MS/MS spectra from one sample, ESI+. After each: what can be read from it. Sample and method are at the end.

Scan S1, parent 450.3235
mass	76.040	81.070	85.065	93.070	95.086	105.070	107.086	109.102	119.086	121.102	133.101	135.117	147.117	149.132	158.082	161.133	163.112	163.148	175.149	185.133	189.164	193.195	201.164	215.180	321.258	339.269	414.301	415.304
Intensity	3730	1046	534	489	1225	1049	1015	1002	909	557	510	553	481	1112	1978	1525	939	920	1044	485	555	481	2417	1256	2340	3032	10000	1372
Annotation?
Glycoursodeoxycholic acid, C26H43NO5, [M+H]+, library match (level 2). SMILES CC(CCC(=O)NCC(=O)O)C1CCC2C3C(O)CC4CC(O)CCC4(C)C3CCC12C. (Lipids and lipid-like molecules > Steroids and steroid derivatives). RT = 4.4 min.
Fragment ions: 76.040 = C2H6NO2+; 81.070 = C6H9+; 85.065 = C5H9O+; 93.070 = C7H9+; 95.086 = C7H11+; 105.070 = C8H9+; 107.086 = C8H11+; 109.102 = C8H13+; 119.086 = C9H11+; 121.102 = C9H13+; 133.101 = C10H13+; 135.117 = C10H15+; 147.117 = C11H15+; 149.132 = C11H17+; 158.082 = C7H12NO3+ from *C(C)CCC(=O)NCC(=O)O; 161.133 = C12H17+; 163.112 = C11H15O+; 163.148 = C12H19+; 175.149 = C13H19+; 185.133 = C14H17+; 189.164 = C14H21+; 201.164 = C15H21+; 215.180 = C16H23+; 321.258 = C24H33+; 339.269 = C24H35O+; 414.301 = C26H40NO3+ loss of 2 H2O

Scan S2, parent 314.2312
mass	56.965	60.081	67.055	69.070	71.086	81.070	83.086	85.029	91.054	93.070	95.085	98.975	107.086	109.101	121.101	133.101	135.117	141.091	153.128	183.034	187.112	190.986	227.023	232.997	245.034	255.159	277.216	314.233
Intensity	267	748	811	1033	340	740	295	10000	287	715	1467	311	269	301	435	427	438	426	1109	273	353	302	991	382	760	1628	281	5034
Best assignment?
Fragments are those of a acylcarnitine. Mass fits CAR 10:1, C17H31NO4, as [M+H]+. Double-bond position and branching are not determined. RT = 4.6 min.
Fragment ions: 60.081 = C3H10N+; 67.055 = C5H7+; 69.070 = C5H9+; 81.070 = C6H9+; 85.029 = C4H5O2+; 93.070 = C7H9+; 95.085 = C7H11+; 121.101 = C9H13+; 133.101 = C10H13+; 135.117 = C10H15+; 141.091 = C8H13O2+; 153.128 = C10H17O+; 255.159 = C14H23O4+ loss of C3H9N; 314.233 = C17H32NO4+ (precursor)

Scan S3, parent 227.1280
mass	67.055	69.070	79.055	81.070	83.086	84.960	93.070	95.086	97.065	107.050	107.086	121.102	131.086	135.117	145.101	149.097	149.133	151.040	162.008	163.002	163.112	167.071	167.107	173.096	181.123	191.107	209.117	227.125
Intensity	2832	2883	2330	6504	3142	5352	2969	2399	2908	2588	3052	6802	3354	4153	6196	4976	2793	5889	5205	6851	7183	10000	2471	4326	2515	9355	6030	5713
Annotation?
Not annotated. RT = 4.6 min

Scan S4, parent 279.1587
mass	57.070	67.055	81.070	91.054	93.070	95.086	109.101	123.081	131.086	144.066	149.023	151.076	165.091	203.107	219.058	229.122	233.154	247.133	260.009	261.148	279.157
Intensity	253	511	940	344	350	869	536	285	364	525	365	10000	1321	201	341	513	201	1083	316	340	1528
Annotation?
The ion is C16H23O4+. Estimated probability 0.98. RT = 4.6 min.
Fragment ions: 67.055 = C5H7+; 81.070 = C6H9+; 95.086 = C7H11+; 109.101 = C8H13+; 151.076 = C9H11O2+; 165.091 = C10H13O2+; 229.122 = C15H17O2+ loss of CH6O2; 247.133 = C15H19O3+ loss of CH4O; 279.157 = C16H23O4+ (precursor)

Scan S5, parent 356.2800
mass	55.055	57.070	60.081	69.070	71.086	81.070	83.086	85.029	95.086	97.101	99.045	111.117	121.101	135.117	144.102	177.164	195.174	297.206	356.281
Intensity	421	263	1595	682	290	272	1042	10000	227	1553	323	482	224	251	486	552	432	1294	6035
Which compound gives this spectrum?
Lipid: CAR 13:1 (C20H37NO4, [M+H]+). Double-bond position and branching are not determined. RT = 4.7 min.
Fragment ions: 55.055 = C4H7+; 60.081 = C3H10N+; 69.070 = C5H9+; 83.086 = C6H11+; 85.029 = C4H5O2+; 97.101 = C7H13+; 111.117 = C8H15+; 144.102 = C7H14NO2+; 177.164 = C13H21+; 195.174 = C13H23O+; 297.206 = C17H29O4+ loss of C3H9N; 356.281 = C20H38NO4+ (precursor)

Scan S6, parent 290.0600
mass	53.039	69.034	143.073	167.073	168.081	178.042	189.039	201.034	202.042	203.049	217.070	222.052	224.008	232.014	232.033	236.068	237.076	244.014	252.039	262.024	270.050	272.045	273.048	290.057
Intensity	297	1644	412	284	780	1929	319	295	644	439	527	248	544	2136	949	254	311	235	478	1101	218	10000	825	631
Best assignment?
Unassigned. RT = 4.8 min

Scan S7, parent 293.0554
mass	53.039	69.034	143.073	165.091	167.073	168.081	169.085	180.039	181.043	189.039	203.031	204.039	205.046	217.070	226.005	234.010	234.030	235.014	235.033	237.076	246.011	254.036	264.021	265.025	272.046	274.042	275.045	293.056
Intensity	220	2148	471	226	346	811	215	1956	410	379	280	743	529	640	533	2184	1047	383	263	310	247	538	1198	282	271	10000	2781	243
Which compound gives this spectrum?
Unknown. RT = 4.9 min

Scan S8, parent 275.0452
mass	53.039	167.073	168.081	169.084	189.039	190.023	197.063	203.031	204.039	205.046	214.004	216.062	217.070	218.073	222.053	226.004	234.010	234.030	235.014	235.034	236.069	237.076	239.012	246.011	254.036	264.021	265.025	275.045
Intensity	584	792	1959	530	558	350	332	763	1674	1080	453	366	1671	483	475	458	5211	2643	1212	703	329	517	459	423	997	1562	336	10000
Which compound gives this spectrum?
Not annotated. RT = 4.9 min

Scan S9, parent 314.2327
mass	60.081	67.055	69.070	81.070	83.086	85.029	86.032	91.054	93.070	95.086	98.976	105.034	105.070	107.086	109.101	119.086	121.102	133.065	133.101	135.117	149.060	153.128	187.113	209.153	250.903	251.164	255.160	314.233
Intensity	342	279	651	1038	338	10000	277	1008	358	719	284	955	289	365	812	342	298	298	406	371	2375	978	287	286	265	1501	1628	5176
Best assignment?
CAR 10:1, C17H31NO4, [M+H]+; acylcarnitine by its class-specific fragments. The chain is known only by its carbons and double bonds. RT = 5.0 min.
Fragment ions: 69.070 = C5H9+; 81.070 = C6H9+; 85.029 = C4H5O2+; 91.054 = C7H7+; 95.086 = C7H11+; 105.034 = C7H5O+; 109.101 = C8H13+; 133.101 = C10H13+; 149.060 = C9H9O2+; 153.128 = C10H17O+; 251.164 = C15H23O3+ loss of C2H9NO; 255.160 = C14H23O4+ loss of C3H9N; 314.233 = C17H32NO4+ (precursor)

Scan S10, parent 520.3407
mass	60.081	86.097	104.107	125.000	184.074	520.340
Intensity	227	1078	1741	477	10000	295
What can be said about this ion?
LPC 18:2, C26H50NO7P, [M+H]+; lysophosphatidylcholine by its class-specific fragments. The chain is known only by its carbons and double bonds. RT = 5.0 min.
Fragment ions: 86.097 = C5H12N+; 104.107 = C5H14NO+; 125.000 = C2H6O4P+; 184.074 = C5H15NO4P+; 520.340 = C26H51NO7P+ (precursor)

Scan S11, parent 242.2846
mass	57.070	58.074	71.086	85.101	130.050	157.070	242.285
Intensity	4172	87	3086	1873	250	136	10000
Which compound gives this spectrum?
The ion is C16H36N+. Likely class: Organonitrogen compounds. Estimated probability 1.00. RT = 5.1 min.
Fragment ions: 57.070 = C4H9+; 71.086 = C5H11+; 85.101 = C6H13+; 242.285 = C16H36N+ (precursor)

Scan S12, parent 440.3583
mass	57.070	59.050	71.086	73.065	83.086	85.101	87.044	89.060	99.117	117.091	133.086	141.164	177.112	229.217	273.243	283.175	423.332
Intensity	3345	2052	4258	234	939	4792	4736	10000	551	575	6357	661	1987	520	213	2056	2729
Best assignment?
Likely formula C22H46O7 ([M+NH4]+, ion C22H50NO7+). Likely class: Organooxygen compounds. Estimated probability 0.99. RT = 5.1 min.
Structure candidates for C22H46O7 [M+NH4]+, most likely first: CCCCCCCCCCOCCOCCOCCOCCOCCOCCO, p=0.44; CC(C)CCCCCCCOCCOCCOCCOCCOCCOCCO, p=0.07; other, p=0.49
Fragment ions: 57.070 = C4H9+; 59.050 = C3H7O+; 71.086 = C5H11+; 83.086 = C6H11+; 85.101 = C6H13+; 87.044 = C4H7O2+; 89.060 = C4H9O2+; 99.117 = C7H15+; 117.091 = C6H13O2+; 133.086 = C6H13O3+; 141.164 = C10H21+; 177.112 = C8H17O4+; 229.217 = C14H29O2+; 283.175 = C12H27O7+; 423.332 = C22H47O7+ loss of NH3

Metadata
Source: Homo sapiens
Acquired on: Q Exactive
Preparation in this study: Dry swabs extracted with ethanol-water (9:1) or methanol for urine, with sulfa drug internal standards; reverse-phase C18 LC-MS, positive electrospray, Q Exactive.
Run details: clinical group: healthy; material: urine; extract: methanol; method: C18 positive ESI, Q Exactive
Title: Amerindians UrbanizationGradient
Tags: feces, urine, skin, urban
Accession: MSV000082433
